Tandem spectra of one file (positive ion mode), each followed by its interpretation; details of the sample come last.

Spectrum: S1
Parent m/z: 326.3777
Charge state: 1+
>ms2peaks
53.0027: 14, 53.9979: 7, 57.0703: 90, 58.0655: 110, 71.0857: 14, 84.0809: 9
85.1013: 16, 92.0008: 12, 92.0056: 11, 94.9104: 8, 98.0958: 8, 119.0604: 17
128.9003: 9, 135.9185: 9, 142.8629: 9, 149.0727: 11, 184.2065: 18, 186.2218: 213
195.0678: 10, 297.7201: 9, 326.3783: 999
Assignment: [M]+ of C22H48N: Didecyl-dimethylammonium, CCCCCCCCCC[N+](C)(C)CCCCCCCCCC, or an isomer much like it. Eluted at 3.0 min. Collision energy 53.
Assigned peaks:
- 326.3783: precursor
- 186.2218: C12H28N+
- 184.2065: C12H26N+
- 85.1013: C6H13+
- 71.0857: C5H11+
- 58.0655: C3H8N+
- 57.0703: C4H9+
Structure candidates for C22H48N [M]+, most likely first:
- Didecyl-dimethylammonium, CCCCCCCCCC[N+](C)(C)CCCCCCCCCC 95%
- something else 5%

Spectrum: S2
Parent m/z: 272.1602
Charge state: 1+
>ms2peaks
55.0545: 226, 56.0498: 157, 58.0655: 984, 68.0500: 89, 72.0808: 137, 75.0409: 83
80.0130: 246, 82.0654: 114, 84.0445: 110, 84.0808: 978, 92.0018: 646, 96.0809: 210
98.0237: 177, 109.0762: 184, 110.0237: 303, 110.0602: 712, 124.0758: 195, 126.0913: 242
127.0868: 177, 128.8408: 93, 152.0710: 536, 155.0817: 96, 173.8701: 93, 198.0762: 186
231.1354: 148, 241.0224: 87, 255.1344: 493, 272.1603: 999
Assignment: Ion formula probably C12H22N3O4+. Eluted at 2.4 min. Collision energy 53.
Assigned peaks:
- 272.1603: precursor
- 255.1344: C12H19N2O4+
- 198.0762: C9H12NO4+
- 155.0817: C7H11N2O2+
- 152.0710: C8H10NO2+
- 127.0868: C6H11N2O+
- 126.0913: C7H12NO+
- 124.0758: C7H10NO+
- 110.0602: C6H8NO+
- 110.0237: C5H4NO2+
- 109.0762: C6H9N2+
- 98.0237: C4H4NO2+
- 96.0809: C6H10N+
- 84.0808: C5H10N+
- 84.0445: C4H6NO+
- 82.0654: C5H8N+
- 80.0130: C4H2NO+
- 72.0808: C4H10N+
- 68.0500: C4H6N+
- 58.0655: C3H8N+
- 56.0498: C3H6N+
- 55.0545: C4H7+

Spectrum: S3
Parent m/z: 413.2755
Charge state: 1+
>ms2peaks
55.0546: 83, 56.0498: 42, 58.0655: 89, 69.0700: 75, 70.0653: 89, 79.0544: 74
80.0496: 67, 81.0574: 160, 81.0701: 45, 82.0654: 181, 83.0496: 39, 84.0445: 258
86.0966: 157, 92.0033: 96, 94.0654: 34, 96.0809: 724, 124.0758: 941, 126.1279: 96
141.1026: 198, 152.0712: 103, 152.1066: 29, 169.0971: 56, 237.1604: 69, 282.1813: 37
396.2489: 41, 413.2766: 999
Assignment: C20H37N4O5+ fits the precursor and fragments; [M+H]+ of C20H36N4O5. Structure not assigned. Eluted at 2.3 min. Collision energy 53.
Assigned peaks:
- 413.2766: precursor
- 396.2489: C20H34N3O5+
- 237.1604: C13H21N2O2+
- 169.0971: C8H13N2O2+
- 152.0712: C8H10NO2+
- 141.1026: C7H13N2O+
- 126.1279: C8H16N+
- 124.0758: C7H10NO+
- 96.0809: C6H10N+
- 86.0966: C5H12N+
- 84.0445: C4H6NO+
- 83.0496: C5H7O+
- 82.0654: C5H8N+
- 81.0701: C6H9+
- 80.0496: C5H6N+
- 79.0544: C6H7+
- 70.0653: C4H8N+
- 69.0700: C5H9+
- 58.0655: C3H8N+
- 56.0498: C3H6N+
- 55.0546: C4H7+

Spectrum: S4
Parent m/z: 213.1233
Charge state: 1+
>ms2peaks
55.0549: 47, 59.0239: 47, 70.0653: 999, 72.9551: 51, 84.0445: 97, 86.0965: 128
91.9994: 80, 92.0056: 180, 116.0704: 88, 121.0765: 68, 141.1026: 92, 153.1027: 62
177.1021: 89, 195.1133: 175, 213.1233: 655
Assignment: The ion is C10H17N2O3+. Eluted at 2.1 min. Collision energy 53.
Assigned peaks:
- 213.1233: precursor
- 195.1133: C10H15N2O2+
- 177.1021: C10H13N2O+
- 153.1027: C8H13N2O+
- 141.1026: C7H13N2O+
- 121.0765: C7H9N2+
- 116.0704: C5H10NO2+
- 86.0965: C5H12N+
- 84.0445: C4H6NO+
- 70.0653: C4H8N+
- 55.0549: C4H7+

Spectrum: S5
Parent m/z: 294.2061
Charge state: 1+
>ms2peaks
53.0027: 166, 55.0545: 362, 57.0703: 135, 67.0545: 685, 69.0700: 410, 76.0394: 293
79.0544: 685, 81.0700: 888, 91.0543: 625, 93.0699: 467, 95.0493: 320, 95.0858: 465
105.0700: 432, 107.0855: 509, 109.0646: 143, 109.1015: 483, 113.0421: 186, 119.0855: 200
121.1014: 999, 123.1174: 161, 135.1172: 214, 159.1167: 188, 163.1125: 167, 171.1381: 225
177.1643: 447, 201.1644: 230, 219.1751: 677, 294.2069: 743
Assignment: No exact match. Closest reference: FA 18:3 amide of glycine ([M+H]+ 336.2533), shifted by -42.0470 (-C3H6). Ion C17H28NO3+, neutral C17H27NO3. Likely change: C3H6 fewer (shorter chain). The link is tentative. Eluted at 2.8 min. Collision energy 53.
Assigned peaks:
- 294.2069: precursor
- 219.1751: C15H23O+
- 201.1644: C15H21+
- 177.1643: C13H21+
- 163.1125: C11H15O+
- 159.1167: C12H15+
- 135.1172: C10H15+
- 123.1174: C9H15+
- 121.1014: C9H13+
- 119.0855: C9H11+
- 109.1015: C8H13+
- 107.0855: C8H11+
- 105.0700: C8H9+
- 95.0858: C7H11+
- 95.0493: C6H7O+
- 93.0699: C7H9+
- 91.0543: C7H7+
- 81.0700: C6H9+
- 79.0544: C6H7+
- 76.0394: C2H6NO2+
- 69.0700: C5H9+
- 67.0545: C5H7+
- 57.0703: C4H9+
- 55.0545: C4H7+
- 53.0027: C3HO+

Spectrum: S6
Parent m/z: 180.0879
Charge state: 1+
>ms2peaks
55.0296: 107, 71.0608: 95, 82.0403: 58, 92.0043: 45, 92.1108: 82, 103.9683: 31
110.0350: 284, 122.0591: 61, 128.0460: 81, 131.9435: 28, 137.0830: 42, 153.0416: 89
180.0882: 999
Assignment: Likely formula C7H9N5O ([M+H]+, ion C7H10N5O+). Eluted at 2.4 min. Collision energy 53.
Assigned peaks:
- 180.0882: precursor
- 137.0830: C6H9N4+
- 122.0591: C5H6N4+•
- 110.0350: C4H4N3O+
- 82.0403: C3H4N3+
- 71.0608: C3H7N2+
- 55.0296: C2H3N2+
Structure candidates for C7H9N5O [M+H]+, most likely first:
- CN(C)c1nc2nc[nH]c2c(=O)[nH]1 46%
- something else 54%

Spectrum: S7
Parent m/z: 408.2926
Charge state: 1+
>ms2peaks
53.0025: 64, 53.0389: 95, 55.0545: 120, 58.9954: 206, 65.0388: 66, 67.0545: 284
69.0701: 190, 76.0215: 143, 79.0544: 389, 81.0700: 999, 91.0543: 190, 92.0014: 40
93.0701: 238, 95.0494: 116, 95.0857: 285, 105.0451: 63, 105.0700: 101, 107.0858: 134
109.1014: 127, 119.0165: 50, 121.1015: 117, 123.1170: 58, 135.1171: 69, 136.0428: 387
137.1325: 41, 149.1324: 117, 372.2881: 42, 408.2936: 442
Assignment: Likely formula C24H41NO2S ([M+H]+, ion C24H42NO2S+). Eluted at 2.2 min. Collision energy 53.
Assigned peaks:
- 408.2936: precursor
- 149.1324: C11H17+
- 137.1325: C10H17+
- 136.0428: C4H10NO2S+
- 135.1171: C10H15+
- 123.1170: C9H15+
- 121.1015: C9H13+
- 119.0165: C4H7O2S+
- 109.1014: C8H13+
- 107.0858: C8H11+
- 105.0700: C8H9+
- 95.0857: C7H11+
- 95.0494: C6H7O+
- 93.0701: C7H9+
- 91.0543: C7H7+
- 81.0700: C6H9+
- 79.0544: C6H7+
- 76.0215: C2H6NS+
- 69.0701: C5H9+
- 67.0545: C5H7+
- 65.0388: C5H5+
- 58.9954: C2H3S+
- 55.0545: C4H7+
- 53.0389: C4H5+
- 53.0025: C3HO+
Structure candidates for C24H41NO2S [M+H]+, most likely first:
- COC(=O)C(N)CSCC=C(C)CCC=C(C)CCC=C(C)CCC=C(C)C 35%
- COC(=O)C(CS)NCC=C(C)CCC=C(C)CCC=C(C)CCC=C(C)C 4%
- COC(=O)C(N)CSC(C=C(C)CCC=C(C)C)CC=C(C)CCC=C(C)C 3%
- something else 58%

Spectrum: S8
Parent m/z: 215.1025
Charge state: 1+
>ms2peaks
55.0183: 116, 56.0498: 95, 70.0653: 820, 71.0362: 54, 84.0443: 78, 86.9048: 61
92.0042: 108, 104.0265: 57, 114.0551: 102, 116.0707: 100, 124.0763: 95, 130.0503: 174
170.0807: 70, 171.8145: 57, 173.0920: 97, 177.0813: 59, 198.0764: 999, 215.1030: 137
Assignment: The ion is C9H15N2O4+. Eluted at 3.0 min. Collision energy 53.
Assigned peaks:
- 215.1030: precursor
- 198.0764: C9H12NO4+
- 173.0920: C7H13N2O3+
- 170.0807: C8H12NO3+
- 130.0503: C5H8NO3+
- 124.0763: C7H10NO+
- 116.0707: C5H10NO2+
- 114.0551: C5H8NO2+
- 84.0443: C4H6NO+
- 70.0653: C4H8N+
- 56.0498: C3H6N+
- 55.0183: C3H3O+

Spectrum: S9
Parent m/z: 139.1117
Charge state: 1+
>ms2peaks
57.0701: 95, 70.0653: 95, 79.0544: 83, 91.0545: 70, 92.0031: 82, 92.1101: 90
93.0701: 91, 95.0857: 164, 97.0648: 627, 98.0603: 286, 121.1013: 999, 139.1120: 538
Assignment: The ion is C9H15O+. Eluted at 2.2 min. Collision energy 53.
Assigned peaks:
- 139.1120: precursor
- 121.1013: C9H13+
- 97.0648: C6H9O+
- 95.0857: C7H11+
- 93.0701: C7H9+
- 91.0545: C7H7+
- 79.0544: C6H7+
- 57.0701: C4H9+

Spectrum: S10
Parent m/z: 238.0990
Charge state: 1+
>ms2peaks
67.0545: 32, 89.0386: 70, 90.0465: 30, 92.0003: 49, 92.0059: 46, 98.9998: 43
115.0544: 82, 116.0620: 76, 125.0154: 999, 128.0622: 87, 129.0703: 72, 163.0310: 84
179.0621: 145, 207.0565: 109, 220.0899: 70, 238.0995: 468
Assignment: The ion is C13H17ClNO+. Eluted at 3.2 min. Collision energy 53.
Assigned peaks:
- 238.0995: precursor
- 220.0899: C13H15ClN+
- 207.0565: C12H12ClO+
- 179.0621: C11H12Cl+
- 163.0310: C10H8Cl+
- 129.0703: C10H9+
- 125.0154: C7H6Cl+
- 115.0544: C9H7+
- 98.9998: C5H4Cl+
- 89.0386: C7H5+

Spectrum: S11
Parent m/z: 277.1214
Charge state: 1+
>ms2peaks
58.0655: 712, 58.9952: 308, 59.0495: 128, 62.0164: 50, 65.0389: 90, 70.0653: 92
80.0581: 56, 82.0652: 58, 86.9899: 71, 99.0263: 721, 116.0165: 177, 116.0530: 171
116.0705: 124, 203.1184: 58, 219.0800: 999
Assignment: Formula only (level 4): C11H20N2O4S, [M+H]+. Eluted at 2.2 min. Collision energy 53.
Assigned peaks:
- 219.0800: C8H15N2O3S+
- 116.0705: C5H10NO2+
- 116.0530: C5H10NS+
- 116.0165: C4H6NOS+
- 99.0263: C5H7S+
- 86.9899: C3H3OS+
- 82.0652: C5H8N+
- 70.0653: C4H8N+
- 65.0389: C5H5+
- 59.0495: C3H7O+
- 58.9952: C2H3S+
- 58.0655: C3H8N+

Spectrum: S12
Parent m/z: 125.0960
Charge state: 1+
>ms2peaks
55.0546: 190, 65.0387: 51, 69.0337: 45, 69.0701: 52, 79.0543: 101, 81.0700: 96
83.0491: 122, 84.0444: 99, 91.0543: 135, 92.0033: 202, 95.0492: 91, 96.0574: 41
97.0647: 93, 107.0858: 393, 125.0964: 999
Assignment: Likely formula C8H12O ([M+H]+, ion C8H13O+). Likely class: Organooxygen compounds. Eluted at 3.3 min. Collision energy 53.
Assigned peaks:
- 125.0964: precursor
- 107.0858: C8H11+
- 97.0647: C6H9O+
- 95.0492: C6H7O+
- 91.0543: C7H7+
- 83.0491: C5H7O+
- 81.0700: C6H9+
- 79.0543: C6H7+
- 69.0701: C5H9+
- 69.0337: C4H5O+
- 65.0387: C5H5+
- 55.0546: C4H7+
Structure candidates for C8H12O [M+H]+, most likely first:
- 6-Methyl-3,5-heptadien-2-one, CC(=O)C=CC=C(C)C 6%
- 3,6-dimethylcyclohex-2-en-1-one, CC1=CC(=O)C(C)CC1 5%
- 2,4-Octadienal, CCCC=CC=CC=O 5%
- 2-methylhepta-2,5-dien-4-one, CC=CC(=O)C=C(C)C 4%
- 4-methylhepta-3,5-dien-2-one, CC=CC(C)=CC(C)=O 4%
- something else 76%

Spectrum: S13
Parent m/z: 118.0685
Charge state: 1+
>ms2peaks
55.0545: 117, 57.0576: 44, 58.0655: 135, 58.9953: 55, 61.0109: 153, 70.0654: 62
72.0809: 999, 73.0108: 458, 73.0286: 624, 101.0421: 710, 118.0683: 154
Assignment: Likely formula C5H11NS ([M+H]+, ion C5H12NS+). Eluted at 2.5 min. Collision energy 53.
Assigned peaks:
- 118.0683: precursor
- 101.0421: C5H9S+
- 73.0108: C3H5S+
- 72.0809: C4H10N+
- 70.0654: C4H8N+
- 61.0109: C2H5S+
- 58.9953: C2H3S+
- 58.0655: C3H8N+
- 55.0545: C4H7+

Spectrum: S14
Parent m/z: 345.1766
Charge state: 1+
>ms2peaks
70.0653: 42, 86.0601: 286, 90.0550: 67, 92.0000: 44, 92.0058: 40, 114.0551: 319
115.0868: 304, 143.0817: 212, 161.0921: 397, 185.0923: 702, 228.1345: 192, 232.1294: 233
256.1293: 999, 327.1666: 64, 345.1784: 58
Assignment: The ion is C14H25N4O6+. Likely class: Polypeptides. Eluted at 2.5 min. Collision energy 53.
Assigned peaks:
- 345.1784: precursor
- 327.1666: C14H23N4O5+
- 256.1293: C11H18N3O4+
- 232.1294: C9H18N3O4+
- 228.1345: C10H18N3O3+
- 185.0923: C8H13N2O3+
- 161.0921: C6H13N2O3+
- 143.0817: C6H11N2O2+
- 115.0868: C5H11N2O+
- 114.0551: C5H8NO2+
- 90.0550: C3H8NO2+
- 86.0601: C4H8NO+
- 70.0653: C4H8N+

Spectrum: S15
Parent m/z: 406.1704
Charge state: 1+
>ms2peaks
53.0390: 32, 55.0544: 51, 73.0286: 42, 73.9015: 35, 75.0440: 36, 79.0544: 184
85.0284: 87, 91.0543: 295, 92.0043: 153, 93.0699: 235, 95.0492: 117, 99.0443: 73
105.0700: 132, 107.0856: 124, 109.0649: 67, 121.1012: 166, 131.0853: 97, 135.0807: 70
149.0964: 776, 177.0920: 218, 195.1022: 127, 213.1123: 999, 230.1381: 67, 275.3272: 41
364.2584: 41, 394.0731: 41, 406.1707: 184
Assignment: Likely formula C17H24O10 ([M+NH4]+, ion C17H28NO10+). Eluted at 3.0 min. Collision energy 53.
Assigned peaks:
- 406.1707: precursor
- 230.1381: C11H20NO4+
- 213.1123: C11H17O4+
- 195.1022: C11H15O3+
- 177.0920: C11H13O2+
- 149.0964: C10H13O+
- 135.0807: C9H11O+
- 131.0853: C10H11+
- 121.1012: C9H13+
- 109.0649: C7H9O+
- 107.0856: C8H11+
- 105.0700: C8H9+
- 99.0443: C5H7O2+
- 95.0492: C6H7O+
- 93.0699: C7H9+
- 91.0543: C7H7+
- 85.0284: C4H5O2+
- 79.0544: C6H7+
- 73.0286: C3H5O2+
- 55.0544: C4H7+

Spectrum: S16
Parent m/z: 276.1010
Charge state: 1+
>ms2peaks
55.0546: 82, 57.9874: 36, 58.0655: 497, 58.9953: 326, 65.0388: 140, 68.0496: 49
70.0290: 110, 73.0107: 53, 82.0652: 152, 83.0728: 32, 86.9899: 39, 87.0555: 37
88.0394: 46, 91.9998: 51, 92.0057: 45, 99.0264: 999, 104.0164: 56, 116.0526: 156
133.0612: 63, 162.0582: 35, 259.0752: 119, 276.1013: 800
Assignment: Likely formula C10H17N3O4S ([M+H]+, ion C10H18N3O4S+). Eluted at 2.6 min. Collision energy 53.
Assigned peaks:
- 276.1013: precursor
- 259.0752: C10H15N2O4S+
- 133.0612: C4H9N2O3+
- 116.0526: C5H10NS+
- 104.0164: C3H6NOS+
- 99.0264: C5H7S+
- 88.0394: C3H6NO2+
- 82.0652: C5H8N+
- 73.0107: C3H5S+
- 70.0290: C3H4NO+
- 68.0496: C4H6N+
- 65.0388: C5H5+
- 58.9953: C2H3S+
- 58.0655: C3H8N+
- 55.0546: C4H7+
Structure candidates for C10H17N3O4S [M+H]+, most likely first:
- CC1(C)NC(C(=O)NC(CC(N)=O)C(=O)O)CS1 (in silico) 17%
- something else 83%

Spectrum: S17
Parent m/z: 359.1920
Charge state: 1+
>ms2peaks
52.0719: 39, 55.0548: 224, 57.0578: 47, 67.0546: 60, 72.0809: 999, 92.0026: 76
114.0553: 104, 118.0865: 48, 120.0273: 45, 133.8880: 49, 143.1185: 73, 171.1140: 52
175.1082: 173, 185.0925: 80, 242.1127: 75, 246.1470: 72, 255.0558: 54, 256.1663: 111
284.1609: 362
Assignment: Likely formula C15H26N4O6 ([M+H]+, ion C15H27N4O6+). Eluted at 2.5 min. Collision energy 53.
Assigned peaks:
- 284.1609: C13H22N3O4+
- 256.1663: C12H22N3O3+
- 185.0925: C8H13N2O3+
- 175.1082: C7H15N2O3+
- 143.1185: C7H15N2O+
- 118.0865: C5H12NO2+
- 114.0553: C5H8NO2+
- 72.0809: C4H10N+
- 67.0546: C5H7+
- 55.0548: C4H7+
Structure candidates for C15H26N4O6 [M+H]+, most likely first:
- CC(=O)NC(C)C(=O)NC(C)C(=O)NC(C(=O)NCC(=O)O)C(C)C (in silico) 20%
- something else 80%

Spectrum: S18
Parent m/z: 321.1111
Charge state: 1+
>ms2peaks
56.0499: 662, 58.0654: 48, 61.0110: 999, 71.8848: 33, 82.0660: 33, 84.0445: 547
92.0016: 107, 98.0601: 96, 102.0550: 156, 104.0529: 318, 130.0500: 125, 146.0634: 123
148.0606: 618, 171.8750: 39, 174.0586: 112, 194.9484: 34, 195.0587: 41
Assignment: Likely formula C12H20N2O6S ([M+H]+, ion C12H21N2O6S+). Likely class: Carboxylic acids and derivatives. Eluted at 2.6 min. Collision energy 53.
Assigned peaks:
- 195.0587: C9H11N2OS+
- 174.0586: C7H12NO2S+
- 148.0606: C5H10NO4+
- 146.0634: C6H12NOS+
- 130.0500: C5H8NO3+
- 104.0529: C4H10NS+
- 102.0550: C4H8NO2+
- 98.0601: C5H8NO+
- 84.0445: C4H6NO+
- 61.0110: C2H5S+
- 58.0654: C3H8N+
- 56.0499: C3H6N+
Structure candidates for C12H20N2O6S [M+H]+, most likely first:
- CSCCC(NC(C)=O)C(=O)NC(CCC(=O)O)C(=O)O (in silico) 23%
- something else 77%

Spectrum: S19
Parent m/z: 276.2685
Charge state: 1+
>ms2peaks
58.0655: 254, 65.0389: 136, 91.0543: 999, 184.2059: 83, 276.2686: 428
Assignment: The ion is C19H34N+. Likely class: Benzene and substituted derivatives. Eluted at 3.2 min. Collision energy 53.
Assigned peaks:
- 276.2686: precursor
- 184.2059: C12H26N+
- 91.0543: C7H7+
- 65.0389: C5H5+
- 58.0655: C3H8N+

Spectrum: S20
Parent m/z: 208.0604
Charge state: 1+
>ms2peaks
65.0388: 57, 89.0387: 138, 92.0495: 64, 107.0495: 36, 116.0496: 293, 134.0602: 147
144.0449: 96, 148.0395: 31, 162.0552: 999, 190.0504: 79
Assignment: Likely formula C10H9NO4 ([M+H]+, ion C10H10NO4+). Eluted at 3.0 min. Collision energy 53.
Assigned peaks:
- 190.0504: C10H8NO3+
- 162.0552: C9H8NO2+
- 144.0449: C9H6NO+
- 134.0602: C8H8NO+
- 116.0496: C8H6N+
- 92.0495: C6H6N+
- 89.0387: C7H5+
- 65.0388: C5H5+
Structure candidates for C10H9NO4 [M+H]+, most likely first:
- 2-(7-hydroxy-2-oxo-1,3-dihydroindol-3-yl)acetic acid, O=C(O)CC1C(=O)Nc2c(O)cccc21 14%
- 2-(6-hydroxy-2-oxo-1,3-dihydroindol-3-yl)acetic acid, O=C(O)CC1C(=O)Nc2cc(O)ccc21 5%
- 2-(5-hydroxy-2-oxo-1,3-dihydroindol-3-yl)acetic acid, O=C(O)CC1C(=O)Nc2ccc(O)cc21 (in silico) 3%
- something else 78%

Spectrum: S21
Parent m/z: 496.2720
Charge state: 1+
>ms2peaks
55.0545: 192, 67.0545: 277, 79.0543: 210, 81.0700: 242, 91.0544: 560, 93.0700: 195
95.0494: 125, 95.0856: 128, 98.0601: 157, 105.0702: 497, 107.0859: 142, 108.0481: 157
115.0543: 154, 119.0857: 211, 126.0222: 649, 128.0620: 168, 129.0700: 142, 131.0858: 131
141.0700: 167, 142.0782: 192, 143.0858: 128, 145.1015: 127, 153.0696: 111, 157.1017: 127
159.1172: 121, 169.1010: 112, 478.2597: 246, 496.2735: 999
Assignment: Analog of Taurodeoxycholic acid (CC(CCC(=O)NCCS(=O)(=O)O)C1CCC2C3CCC4CC(O)CCC4(C)C3CC(O)C12C); mass difference -4.0313, -H4. Formula C26H41NO6S, [M+H]+. Treat the relationship as a lead only. Eluted at 3.0 min. Collision energy 53.
Assigned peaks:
- 496.2735: precursor
- 169.1010: C13H13+
- 159.1172: C12H15+
- 157.1017: C12H13+
- 153.0696: C12H9+
- 145.1015: C11H13+
- 143.0858: C11H11+
- 141.0700: C11H9+
- 131.0858: C10H11+
- 129.0700: C10H9+
- 126.0222: C2H8NO3S+
- 119.0857: C9H11+
- 115.0543: C9H7+
- 107.0859: C8H11+
- 105.0702: C8H9+
- 95.0856: C7H11+
- 93.0700: C7H9+
- 91.0544: C7H7+
- 81.0700: C6H9+
- 79.0543: C6H7+
- 67.0545: C5H7+
- 55.0545: C4H7+

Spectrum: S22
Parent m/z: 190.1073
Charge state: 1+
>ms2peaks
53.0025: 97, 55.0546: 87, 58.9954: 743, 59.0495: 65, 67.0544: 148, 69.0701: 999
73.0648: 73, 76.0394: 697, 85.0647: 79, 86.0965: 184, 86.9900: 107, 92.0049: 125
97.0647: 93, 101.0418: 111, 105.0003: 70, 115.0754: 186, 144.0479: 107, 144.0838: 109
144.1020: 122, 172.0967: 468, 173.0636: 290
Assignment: The ion is C8H16NO4+. Likely class: Carboxylic acids and derivatives. Eluted at 2.1 min. Collision energy 53.
Assigned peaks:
- 172.0967: C8H14NO3+
- 144.1020: C7H14NO2+
- 115.0754: C6H11O2+
- 97.0647: C6H9O+
- 86.0965: C5H12N+
- 85.0647: C5H9O+
- 76.0394: C2H6NO2+
- 73.0648: C4H9O+
- 69.0701: C5H9+
- 67.0544: C5H7+
- 59.0495: C3H7O+
- 55.0546: C4H7+
- 53.0025: C3HO+

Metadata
Source: Mus musculus
Instrument: Thermo Q Exactive Orbitrap
Time: 4 h after injection
Material: duodenum intestinal content
Treatment: intracerebroventricular leptin
Dose: 3 µg per mouse
Sample: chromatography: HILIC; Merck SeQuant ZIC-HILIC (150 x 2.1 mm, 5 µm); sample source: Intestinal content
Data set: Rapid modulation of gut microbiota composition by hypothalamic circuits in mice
